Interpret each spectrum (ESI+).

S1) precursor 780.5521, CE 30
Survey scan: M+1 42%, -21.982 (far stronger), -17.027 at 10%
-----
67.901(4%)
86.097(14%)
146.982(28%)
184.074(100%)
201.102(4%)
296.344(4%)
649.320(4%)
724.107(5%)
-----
Ion formula C42H80NNaO8P+; adduct and structure open. Class: Glycerophospholipids. This ion alone may not settle the call. RT 33.2 min.

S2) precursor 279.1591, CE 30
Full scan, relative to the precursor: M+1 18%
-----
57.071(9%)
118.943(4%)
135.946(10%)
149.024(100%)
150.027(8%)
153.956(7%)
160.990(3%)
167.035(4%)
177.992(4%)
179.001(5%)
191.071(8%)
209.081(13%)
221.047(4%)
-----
Ion C16H23O4+, likely [M+H]+ of C16H22O4; structure open. Class: Benzene and substituted derivatives. RT 33.2 min.
Candidates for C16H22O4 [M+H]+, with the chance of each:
  Dibutyl phthalate, CCCCOC(=O)c1ccccc1C(=O)OCCCC (0.30)
  Diisobutyl phthalate, CC(C)COC(=O)c1ccccc1C(=O)OCC(C)C (0.09)
  other (0.61)

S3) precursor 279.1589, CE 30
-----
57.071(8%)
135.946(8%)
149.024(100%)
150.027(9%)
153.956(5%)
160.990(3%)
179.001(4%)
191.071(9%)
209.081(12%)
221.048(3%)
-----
Assigned ions: 209.081 C11H13O4+, 149.024 C8H5O3+. Ion C16H23O4+, likely [M+H]+ of C16H22O4; structure open. Class: Benzene and substituted derivatives. RT 33.5 min.
Candidates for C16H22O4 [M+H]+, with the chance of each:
  Dibutyl phthalate, CCCCOC(=O)c1ccccc1C(=O)OCCCC (0.30)
  Diisobutyl phthalate, CC(C)COC(=O)c1ccccc1C(=O)OCC(C)C (0.09)
  other (0.61)

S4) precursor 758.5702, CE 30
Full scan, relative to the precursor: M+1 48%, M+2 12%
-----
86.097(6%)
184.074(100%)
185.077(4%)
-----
Assigned ions: 184.074 C5H15NO4P+, 86.097 C5H12N+. phosphatidylcholine; PC 34:2; C42H80NO8P; [M+H]+. RT 33.3 min.

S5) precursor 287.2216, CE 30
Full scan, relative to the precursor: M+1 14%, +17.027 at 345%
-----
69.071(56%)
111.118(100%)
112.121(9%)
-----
Assigned ions: 111.118 C8H15+, 69.071 C5H9+. 2,2,4-Trimethyl-1,3-pentadienol diisobutyrate, CC(C)C(=O)OCC(C)(C)C(OC(=O)C(C)C)C(C)C; C16H30O4, [M+H]+. No standard was run. Class: Carboxylic acids and derivatives. RT 33.4 min.
Candidates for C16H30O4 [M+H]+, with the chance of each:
  2,2,4-Trimethyl-1,3-pentadienol diisobutyrate, CC(C)C(=O)OCC(C)(C)C(OC(=O)C(C)C)C(C)C (0.93)
  other (0.07)

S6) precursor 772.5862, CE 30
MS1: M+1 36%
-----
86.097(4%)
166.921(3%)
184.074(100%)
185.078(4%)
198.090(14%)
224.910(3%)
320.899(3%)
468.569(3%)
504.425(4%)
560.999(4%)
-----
Fragment formulas: 198.090 C6H17NO4P+, 184.074 C5H15NO4P+, 86.097 C5H12N+. Ion formula C43H83NO8P+; adduct and structure open. Class: Glycerophospholipids. RT 33.3 min.

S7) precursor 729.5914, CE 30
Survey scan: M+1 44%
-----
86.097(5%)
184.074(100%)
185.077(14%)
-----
sphingomyelin; SM 36:2;O2; C41H81N2O6P; [M+H]+. RT 33.2 min.

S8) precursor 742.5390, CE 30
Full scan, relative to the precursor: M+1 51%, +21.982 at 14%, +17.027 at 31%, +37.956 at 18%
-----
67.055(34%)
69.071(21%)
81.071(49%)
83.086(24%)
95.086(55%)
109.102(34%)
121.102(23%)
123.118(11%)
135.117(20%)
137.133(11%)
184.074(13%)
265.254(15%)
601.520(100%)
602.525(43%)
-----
Peaks explained: 601.520 C39H69O4+, 95.086 C7H11+. Ion formula C41H77NO8P+; adduct and structure open. Class: Glycerophospholipids. RT 33.8 min.

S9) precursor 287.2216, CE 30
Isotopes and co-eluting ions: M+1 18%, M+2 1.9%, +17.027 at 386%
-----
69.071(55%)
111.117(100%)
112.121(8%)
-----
Main product ions: 111.117 C8H15+, 69.071 C5H9+. Neutral formula C16H30O4 ([M+H]+); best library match 2,2,4-Trimethyl-1,3-pentadienol diisobutyrate, SMILES CC(C)C(=O)OCC(C)(C)C(OC(=O)C(C)C)C(C)C. Class: Carboxylic acids and derivatives. RT 33.7 min.

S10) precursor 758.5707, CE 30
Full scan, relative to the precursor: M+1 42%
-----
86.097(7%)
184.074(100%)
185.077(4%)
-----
Fragment formulas: 184.074 C5H15NO4P+, 86.097 C5H12N+. Fragments are those of a phosphatidylcholine. Mass fits PC 34:2, C42H80NO8P, as [M+H]+. RT 33.6 min.

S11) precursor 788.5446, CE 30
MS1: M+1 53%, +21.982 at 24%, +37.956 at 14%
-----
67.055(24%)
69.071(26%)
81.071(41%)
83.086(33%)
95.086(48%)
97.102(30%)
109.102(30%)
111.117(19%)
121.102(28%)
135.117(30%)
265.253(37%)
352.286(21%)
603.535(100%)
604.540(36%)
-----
Assigned ions: 603.535 C39H71O4+, 265.253 C18H33O+, 97.102 C7H13+, 95.086 C7H11+, 83.086 C6H11+, 81.071 C6H9+. [M+H]+ of PS 36:2, C42H78NO10P (rule-based lipid annotation). RT 33.2 min.

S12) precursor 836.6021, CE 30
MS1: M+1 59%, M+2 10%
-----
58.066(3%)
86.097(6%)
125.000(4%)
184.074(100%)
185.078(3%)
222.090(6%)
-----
Unknown. RT 34.0 min.

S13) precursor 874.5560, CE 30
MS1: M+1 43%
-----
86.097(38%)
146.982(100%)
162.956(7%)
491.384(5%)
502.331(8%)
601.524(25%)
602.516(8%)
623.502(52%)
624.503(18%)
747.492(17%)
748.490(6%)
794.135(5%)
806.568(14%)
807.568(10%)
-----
Unknown. RT 33.4 min.

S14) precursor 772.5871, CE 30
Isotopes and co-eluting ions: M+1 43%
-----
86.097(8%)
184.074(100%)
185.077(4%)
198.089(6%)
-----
Ion formula C43H83NO8P+; adduct and structure open. Class: Glycerophospholipids. RT 33.6 min.

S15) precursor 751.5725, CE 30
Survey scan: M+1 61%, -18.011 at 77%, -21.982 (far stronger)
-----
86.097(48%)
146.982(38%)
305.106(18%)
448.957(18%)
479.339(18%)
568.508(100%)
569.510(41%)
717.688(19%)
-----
Assigned ions: 568.508 C36H67NNaO2+, 146.982 C2H5NaO4P+, 86.097 C5H12N+. Ion C41H81N2NaO6P+, likely [M+Na]+ of C41H81N2O6P; structure open. Class: Sphingolipids. RT 33.2 min.

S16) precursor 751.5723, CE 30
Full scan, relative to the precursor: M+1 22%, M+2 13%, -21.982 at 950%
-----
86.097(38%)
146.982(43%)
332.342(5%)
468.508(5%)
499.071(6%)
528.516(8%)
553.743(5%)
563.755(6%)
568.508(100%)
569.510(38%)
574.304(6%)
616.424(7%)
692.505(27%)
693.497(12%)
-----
Assigned ions: 568.508 C36H67NNaO2+, 146.982 C2H5NaO4P+. Ion C41H81N2NaO6P+, likely [M+Na]+ of C41H81N2O6P; structure open. Class: Sphingolipids. RT 33.5 min.

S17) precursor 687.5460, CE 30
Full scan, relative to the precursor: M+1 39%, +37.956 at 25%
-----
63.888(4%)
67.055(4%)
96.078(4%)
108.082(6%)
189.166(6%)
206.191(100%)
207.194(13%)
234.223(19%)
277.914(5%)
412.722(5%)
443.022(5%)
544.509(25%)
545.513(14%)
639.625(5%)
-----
No confident match or formula. RT 33.5 min.

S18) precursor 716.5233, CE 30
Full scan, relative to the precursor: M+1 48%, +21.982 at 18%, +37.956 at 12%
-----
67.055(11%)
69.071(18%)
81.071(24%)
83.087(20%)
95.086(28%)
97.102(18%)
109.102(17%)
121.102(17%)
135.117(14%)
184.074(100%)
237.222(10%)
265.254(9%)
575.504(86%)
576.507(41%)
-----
Fragments: 575.504 C37H67O4+, 184.074 C5H15NO4P+, 95.086 C7H11+. Ion formula C39H75NO8P+; adduct and structure open. Class: Glycerophospholipids. RT 33.3 min.

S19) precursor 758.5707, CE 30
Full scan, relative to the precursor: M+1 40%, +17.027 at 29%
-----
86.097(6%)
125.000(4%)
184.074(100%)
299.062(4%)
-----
Fragments: 184.074 C5H15NO4P+, 86.097 C5H12N+. Level 3: PC 34:2 | C42H80NO8P | [M+H]+. RT 33.9 min.

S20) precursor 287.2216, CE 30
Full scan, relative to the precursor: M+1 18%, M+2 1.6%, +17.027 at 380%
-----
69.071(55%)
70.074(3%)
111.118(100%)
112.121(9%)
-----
Fragment formulas: 111.118 C8H15+, 69.071 C5H9+. Putatively 2,2,4-Trimethyl-1,3-pentadienol diisobutyrate (C16H30O4, [M+H]+): CC(C)C(=O)OCC(C)(C)C(OC(=O)C(C)C)C(C)C. Compound class: Organic acids and derivatives > Carboxylic acids and derivatives. RT 34.0 min.

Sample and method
Species named by the depositors: Reticulitermes speratus
Instrument: Q Exactive
Sample: isolate: WMC_MT548; organism: Reticulitermes speratus; tissue: Worker midgut content
